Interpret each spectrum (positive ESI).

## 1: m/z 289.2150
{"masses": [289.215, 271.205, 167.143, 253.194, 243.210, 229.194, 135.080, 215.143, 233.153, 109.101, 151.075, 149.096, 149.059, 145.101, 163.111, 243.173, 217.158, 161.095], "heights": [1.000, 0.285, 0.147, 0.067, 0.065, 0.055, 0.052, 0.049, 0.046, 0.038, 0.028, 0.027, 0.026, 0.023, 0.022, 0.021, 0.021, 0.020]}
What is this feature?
The ion is C19H29O2+. It comes off at 12.6 min.
Peak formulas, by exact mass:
289.215: C19H29O2+ precursor
271.205: C19H27O+ (H2O lost)
253.194: C19H25+ (2 H2O lost)
243.210: C18H27+ (CH2O2 lost)
243.173: C17H23O+ (C2H6O lost)
233.153: C15H21O2+ (C4H8 lost)
229.194: C17H25+ (C2H4O2 lost)
217.158: C15H21O+ (C4H8O lost)
215.143: C15H19O+ (C4H10O lost)
167.143: C11H19O+
163.111: C11H15O+
161.095: C11H13O+
151.075: C9H11O2+
149.096: C10H13O+
149.059: C9H9O2+
145.101: C11H13+
135.080: C9H11O+
109.101: C8H13+

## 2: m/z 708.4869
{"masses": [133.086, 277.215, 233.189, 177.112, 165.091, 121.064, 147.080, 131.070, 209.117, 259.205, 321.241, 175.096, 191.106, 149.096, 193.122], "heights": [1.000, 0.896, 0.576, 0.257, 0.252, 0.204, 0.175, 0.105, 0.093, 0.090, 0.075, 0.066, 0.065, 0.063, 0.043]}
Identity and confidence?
Likely formula C36H66O12 ([M+NH4]+, ion C36H70NO12+). It comes off at 12.5 min.
Structure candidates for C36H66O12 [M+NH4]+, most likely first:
Octoxynol-11, CC(C)(C)CC(C)(C)c1ccc(OCCOCCOCCOCCOCCOCCOCCOCCOCCOCCOCCO)cc1, p=44%
CCCCCCCCc1ccc(OCCOCCOCCOCCOCCOCCOCCOCCOCCOCCOCCO)cc1, p=20%
not listed, p=36%
Peak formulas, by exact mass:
321.241: C20H33O3+
277.215: C18H29O2+
259.205: C18H27O+
233.189: C16H25O+
209.117: C12H17O3+
193.122: C12H17O2+
191.106: C12H15O2+
177.112: C8H17O4+
175.096: C8H15O4+
165.091: C10H13O2+
149.096: C10H13O+
147.080: C10H11O+
133.086: C6H13O3+
131.070: C6H11O3+
121.064: C8H9O+

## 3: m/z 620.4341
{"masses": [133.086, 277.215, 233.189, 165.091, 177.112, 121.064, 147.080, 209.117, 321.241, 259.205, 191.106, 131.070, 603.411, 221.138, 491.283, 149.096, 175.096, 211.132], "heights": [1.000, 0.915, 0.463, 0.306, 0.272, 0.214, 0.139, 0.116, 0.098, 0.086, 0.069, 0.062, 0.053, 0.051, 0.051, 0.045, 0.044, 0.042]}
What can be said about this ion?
Likely formula C32H58O10 ([M+NH4]+, ion C32H62NO10+). Likely class: Benzene and substituted derivatives. It comes off at 12.3 min.
Structure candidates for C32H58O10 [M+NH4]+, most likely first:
Igepal CA, CC(C)(C)CC(C)(C)c1ccc(OCCOCCOCCOCCOCCOCCOCCOCCOCCO)cc1, p=44%
CCCCCCCCc1ccc(OCCOCCOCCOCCOCCOCCOCCOCCOCCO)cc1, p=14%
not listed, p=42%
Peak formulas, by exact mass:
491.283: C24H43O10+
321.241: C20H33O3+
277.215: C18H29O2+
259.205: C18H27O+
233.189: C16H25O+
221.138: C10H21O5+
211.132: C12H19O3+
209.117: C12H17O3+
191.106: C12H15O2+
177.112: C8H17O4+
175.096: C8H15O4+
165.091: C10H13O2+
149.096: C10H13O+
147.080: C10H11O+
133.086: C6H13O3+
131.070: C6H11O3+
121.064: C8H9O+

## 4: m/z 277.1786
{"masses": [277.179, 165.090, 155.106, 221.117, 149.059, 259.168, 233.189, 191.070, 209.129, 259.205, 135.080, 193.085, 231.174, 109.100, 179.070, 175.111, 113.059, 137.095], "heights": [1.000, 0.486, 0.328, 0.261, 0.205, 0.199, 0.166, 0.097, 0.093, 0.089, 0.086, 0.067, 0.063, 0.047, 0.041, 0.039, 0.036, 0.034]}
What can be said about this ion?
The ion is C17H25O3+. It comes off at 11.9 min.
Peak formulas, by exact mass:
277.179: C17H25O3+ precursor
259.168: C17H23O2+ (H2O lost)
233.189: C16H25O+ (CO2 lost)
231.174: C16H23O+ (CH2O2 lost)
221.117: C13H17O3+ (C4H8 lost)
193.085: C11H13O3+ (C6H12 lost)
191.070: C11H11O3+ (C6H14 lost)
179.070: C10H11O3+ (C7H14 lost)
175.111: C12H15O+
165.090: C10H13O2+
155.106: C9H15O2+
149.059: C9H9O2+
137.095: C9H13O+
135.080: C9H11O+
113.059: C6H9O2+
109.100: C8H13+

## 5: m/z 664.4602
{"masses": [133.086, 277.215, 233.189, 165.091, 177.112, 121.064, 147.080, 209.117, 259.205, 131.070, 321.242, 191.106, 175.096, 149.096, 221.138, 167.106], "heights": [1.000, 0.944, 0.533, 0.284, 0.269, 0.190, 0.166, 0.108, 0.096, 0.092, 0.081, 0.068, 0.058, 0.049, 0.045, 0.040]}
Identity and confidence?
Likely formula C34H62O11 ([M+NH4]+, ion C34H66NO11+). It comes off at 12.1 min.
Structure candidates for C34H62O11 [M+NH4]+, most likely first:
Oxtoxynol-10, CC(C)(C)CC(C)(C)c1ccc(OCCOCCOCCOCCOCCOCCOCCOCCOCCOCCO)cc1, p=47%
CCCCCCCCc1ccc(OCCOCCOCCOCCOCCOCCOCCOCCOCCOCCO)cc1, p=9%
CCCCCC(C)(C)c1ccc(OCCOCCOCCOCCOCCOCCOCCOCCOCCOCCO)cc1, p=3%
not listed, p=41%
Peak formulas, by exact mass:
321.242: C20H33O3+
277.215: C18H29O2+
259.205: C18H27O+
233.189: C16H25O+
221.138: C10H21O5+
209.117: C12H17O3+
191.106: C12H15O2+
177.112: C8H17O4+
175.096: C8H15O4+
167.106: C10H15O2+
165.091: C10H13O2+
149.096: C10H13O+
147.080: C10H11O+
133.086: C6H13O3+
131.070: C6H11O3+
121.064: C8H9O+

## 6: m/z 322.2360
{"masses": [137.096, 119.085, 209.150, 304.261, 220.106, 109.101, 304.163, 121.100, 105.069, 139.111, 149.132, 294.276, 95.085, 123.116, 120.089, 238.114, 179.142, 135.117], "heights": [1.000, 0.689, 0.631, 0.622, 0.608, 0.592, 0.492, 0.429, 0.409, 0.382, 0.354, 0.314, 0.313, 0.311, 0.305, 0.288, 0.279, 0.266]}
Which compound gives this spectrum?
The ion is C19H32NO3+. It comes off at 11.8 min.
Peak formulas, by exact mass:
179.142: C12H19O+
149.132: C11H17+
139.111: C9H15O+
137.096: C9H13O+
135.117: C10H15+
123.116: C9H15+
121.100: C9H13+
119.085: C9H11+
109.101: C8H13+
105.069: C8H9+
95.085: C7H11+

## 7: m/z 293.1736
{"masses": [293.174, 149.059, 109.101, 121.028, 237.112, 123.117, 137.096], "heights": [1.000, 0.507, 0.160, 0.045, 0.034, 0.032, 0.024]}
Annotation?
The ion is C17H25O4+. It comes off at 12.4 min.
Peak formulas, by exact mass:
293.174: C17H25O4+ precursor
237.112: C13H17O4+ (C4H8 lost)
149.059: C9H9O2+
137.096: C9H13O+
123.117: C9H15+
121.028: C7H5O2+
109.101: C8H13+

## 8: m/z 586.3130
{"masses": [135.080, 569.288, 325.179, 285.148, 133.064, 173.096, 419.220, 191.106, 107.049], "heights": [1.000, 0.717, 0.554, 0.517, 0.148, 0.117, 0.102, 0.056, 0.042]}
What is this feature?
The ion is C36H44NO6+. It comes off at 11.9 min.
Peak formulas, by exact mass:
569.288: C36H41O6+ (NH3 lost)
419.220: C27H31O4+
325.179: C21H25O3+
285.148: C18H21O3+
191.106: C12H15O2+
173.096: C12H13O+
135.080: C9H11O+
133.064: C9H9O+
107.049: C7H7O+

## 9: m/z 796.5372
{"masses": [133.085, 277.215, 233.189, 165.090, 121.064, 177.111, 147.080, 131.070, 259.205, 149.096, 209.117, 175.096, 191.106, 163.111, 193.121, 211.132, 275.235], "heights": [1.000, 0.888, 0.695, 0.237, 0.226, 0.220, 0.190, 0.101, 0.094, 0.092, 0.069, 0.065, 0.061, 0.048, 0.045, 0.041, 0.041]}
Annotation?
Likely formula C40H74O14 ([M+NH4]+, ion C40H78NO14+). It comes off at 11.8 min.
Structure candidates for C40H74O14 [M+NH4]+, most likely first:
Triton X-100.13, CC(C)(C)CC(C)(C)c1ccc(OCCOCCOCCOCCOCCOCCOCCOCCOCCOCCOCCOCCOCCO)cc1, p=46%
CCCCCCCCc1ccc(OCCOCCOCCOCCOCCOCCOCCOCCOCCOCCOCCOCCOCCO)cc1, p=13%
not listed, p=41%
Peak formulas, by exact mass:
277.215: C18H29O2+
275.235: C19H31O+
259.205: C18H27O+
233.189: C16H25O+
211.132: C12H19O3+
209.117: C12H17O3+
193.121: C12H17O2+
191.106: C12H15O2+
177.111: C8H17O4+
175.096: C8H15O4+
165.090: C10H13O2+
163.111: C11H15O+
149.096: C10H13O+
147.080: C10H11O+
133.085: C6H13O3+
131.070: C6H11O3+
121.064: C8H9O+

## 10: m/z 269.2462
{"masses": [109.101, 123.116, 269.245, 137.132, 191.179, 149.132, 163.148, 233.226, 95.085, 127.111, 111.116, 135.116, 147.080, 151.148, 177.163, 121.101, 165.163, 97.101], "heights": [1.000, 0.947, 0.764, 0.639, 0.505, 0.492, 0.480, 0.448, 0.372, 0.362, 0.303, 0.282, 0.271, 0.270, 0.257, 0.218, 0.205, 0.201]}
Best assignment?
The ion is C17H33O2+. It comes off at 12.4 min.
Peak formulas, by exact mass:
269.245: C17H33O2+ precursor
233.226: C17H29+ (2 H2O lost)
191.179: C14H23+ (C3H10O2 lost)
165.163: C12H21+
151.148: C11H19+
137.132: C10H17+
135.116: C10H15+
127.111: C8H15O+
123.116: C9H15+
121.101: C9H13+
111.116: C8H15+
109.101: C8H13+
97.101: C7H13+
95.085: C7H11+

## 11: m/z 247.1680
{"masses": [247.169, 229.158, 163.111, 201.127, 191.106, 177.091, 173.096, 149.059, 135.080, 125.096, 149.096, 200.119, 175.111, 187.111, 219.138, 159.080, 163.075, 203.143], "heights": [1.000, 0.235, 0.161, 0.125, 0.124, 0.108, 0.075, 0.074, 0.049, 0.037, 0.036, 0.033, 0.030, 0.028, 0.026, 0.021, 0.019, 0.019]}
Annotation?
Likely formula C16H22O2 ([M+H]+, ion C16H23O2+). It comes off at 12.7 min.
Peak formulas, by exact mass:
247.169: C16H23O2+ precursor
229.158: C16H21O+ (H2O lost)
219.138: C14H19O2+ (C2H4 lost)
203.143: C14H19O+ (C2H4O lost)
201.127: C14H17O+ (C2H6O lost)
200.119: C14H16O+•
191.106: C12H15O2+ (C4H8 lost)
187.111: C13H15O+ (C3H8O lost)
177.091: C11H13O2+ (C5H10 lost)
175.111: C12H15O+ (C4H8O lost)
173.096: C12H13O+ (C4H10O lost)
163.111: C11H15O+ (C5H8O lost)
163.075: C10H11O2+ (C6H12 lost)
159.080: C11H11O+ (C5H12O lost)
149.096: C10H13O+ (C6H10O lost)
149.059: C9H9O2+ (C7H14 lost)
135.080: C9H11O+
125.096: C8H13O+

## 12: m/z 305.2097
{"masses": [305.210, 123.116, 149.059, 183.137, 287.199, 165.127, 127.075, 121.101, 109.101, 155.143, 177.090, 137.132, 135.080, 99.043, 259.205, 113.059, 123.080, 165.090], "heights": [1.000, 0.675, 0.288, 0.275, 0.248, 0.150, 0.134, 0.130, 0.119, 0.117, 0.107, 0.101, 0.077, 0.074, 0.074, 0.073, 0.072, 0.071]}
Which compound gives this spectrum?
The ion is C19H29O3+. It comes off at 12.0 min.
Peak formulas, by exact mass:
305.210: C19H29O3+ precursor
287.199: C19H27O2+ (H2O lost)
259.205: C18H27O+ (CH2O2 lost)
183.137: C11H19O2+
177.090: C11H13O2+
165.127: C11H17O+
165.090: C10H13O2+
155.143: C10H19O+
149.059: C9H9O2+
137.132: C10H17+
135.080: C9H11O+
127.075: C7H11O2+
123.116: C9H15+
123.080: C8H11O+
121.101: C9H13+
113.059: C6H9O2+
109.101: C8H13+
99.043: C5H7O2+

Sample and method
Organism or sample type: Homo sapiens
MS platform: LTQ Orbitrap Velos
Sample metadata: time: 24 h; material: primary human microvascular endothelial cells; treatment: icMERS-CoV infection; method: lipidomics, positive mode, HSS T3 column, LTQ Orbitrap Velos; extract: MPLEx chloroform phase (lipids)
Data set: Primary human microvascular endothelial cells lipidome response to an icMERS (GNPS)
